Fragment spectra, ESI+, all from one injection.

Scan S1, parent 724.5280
M (10-30%) | 279.270,364.257 [C18H39NO4P+],203.178 [C15H23+],583.504 [C39H67O3+],269.236,184.069,117.067,95.087
S (30-70%) | 362.282
VS (70-100%) | 361.271 [C23H37O3+]
Result: Ion formula C41H75NO7P+; adduct and structure open. Class: Glycerophospholipids. (p = 0.97). RT 801 s.

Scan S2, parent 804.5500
W (0-10%) | 746.478,313.278,623.491,599.499
M (10-30%) | 621.481,146.982,745.476 [C43H70O8P+ (loss of C3H9N)],622.485
S (30-70%) | 804.550 [C46H79NO8P+ precursor]
VS (70-100%) | 184.073 [C5H15NO4P+]
Result: [M+H]+ of PC 38:7, C46H78NO8P. (p = 0.91). RT 802 s.

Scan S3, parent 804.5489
W (0-10%) | 746.477 [C42H69NO8P+ (loss of C4H10)],665.582 [C45H77O3+],747.481,599.500 [C39H67O4+]
M (10-30%) | 622.493,804.549 [C46H79NO8P+ precursor],745.472 [C43H70O8P+ (loss of C3H9N)],146.980
S (30-70%) | 621.482
VS (70-100%) | 184.073 [C5H15NO4P+]
Result: [M+H]+ of PC 38:7, C46H78NO8P. (p = 0.91). RT 804 s.

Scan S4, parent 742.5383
M (10-30%) | 185.078,109.097,147.117 [C11H15+],605.564
S (30-70%) | 313.273 [C19H37O3+],599.500 [C39H67O4+],602.526 [C35H73NO4P+],600.499 [C38H66NO4+]
VS (70-100%) | 601.516 [C39H69O4+],184.072 [C5H15NO4P+]
Result: Ion formula C41H77NO8P+; adduct and structure open. Class: Glycerophospholipids. (p = 0.99). RT 804 s.

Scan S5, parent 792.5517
W (0-10%) | 789.605,146.983 [C4H4O4P+],780.553,159.116 [C12H15+],746.483
M (10-30%) | 185.075,621.483
S (30-70%) | 652.540 [C39H75NO4P+]
VS (70-100%) | 651.532 [C43H71O4+],184.074
Result: Ion formula C45H79NO8P+; adduct and structure open. (p = 0.98). RT 809 s.

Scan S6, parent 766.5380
W (0-10%) | 478.322,203.175
M (10-30%) | 341.300,339.285,185.076,628.524
S (30-70%) | 625.516 [C41H69O4+],626.516,627.531 [C41H71O4+]
VS (70-100%) | 184.073 [C5H15NO4P+]
Result: Ion formula C43H77NO8P+; adduct and structure open. Class: Glycerophospholipids. (p = 0.98). RT 810 s.

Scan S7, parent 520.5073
W (0-10%) | 315.099,218.915,423.844,496.320,269.871,311.021
M (10-30%) | 265.268,445.998,252.275
VS (70-100%) | 264.266 [C18H34N+]
Result: Head-group and chain ions give ceramide: Cer 18:1;O2/16:0, C34H67NO3, [M+H-H2O]+. RT 824 s.

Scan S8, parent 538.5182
W (0-10%) | 266.272,283.283,520.501,253.273,490.502
M (10-30%) | 265.271,282.278 [C18H36NO+],252.268 [C17H34N+]
VS (70-100%) | 264.267 [C18H34N+]
Result: Lipid: Cer 18:1;O2/16:0 (C34H67NO3, [M+H]+). Double-bond positions are not determined. RT 826 s.

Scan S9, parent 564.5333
W (0-10%) | 266.274,253.276,283.280,262.248,95.082
M (10-30%) | 282.277 [C18H36NO+],252.268 [C17H34N+],546.517
S (30-70%) | 265.272
VS (70-100%) | 264.267 [C18H34N+]
Result: Fragments are those of a ceramide. Mass fits Cer 18:1;O2/18:1, C36H69NO3, as [M+H]+. RT 833 s.

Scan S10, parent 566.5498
W (0-10%) | 252.268 [C17H34N+],284.292 [C18H38NO+],110.105,121.109,564.339,396.948,226.249
M (10-30%) | 265.270,282.280 [C18H36NO+]
VS (70-100%) | 264.268 [C18H34N+]
Result: Level 3: Cer 18:1;O2/18:0 | C36H71NO3 | [M+H]+. Double-bond positions are not determined. RT 856 s.

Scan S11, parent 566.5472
W (0-10%) | 107.965,94.132,253.265,531.525,397.161
M (10-30%) | 265.276,282.279 [C18H36NO+],252.270,284.288
VS (70-100%) | 264.267 [C18H34N+]
Result: Cer 18:1;O2/18:0, C36H71NO3, [M+H]+; ceramide by its class-specific fragments. Double-bond positions are not determined. RT 857 s.

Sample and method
Sample origin: Mus musculus
Instrument: maXis
Preparation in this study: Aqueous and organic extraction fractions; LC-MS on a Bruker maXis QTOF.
Run details: extract: aqueous
Dataset: Mouse dataset
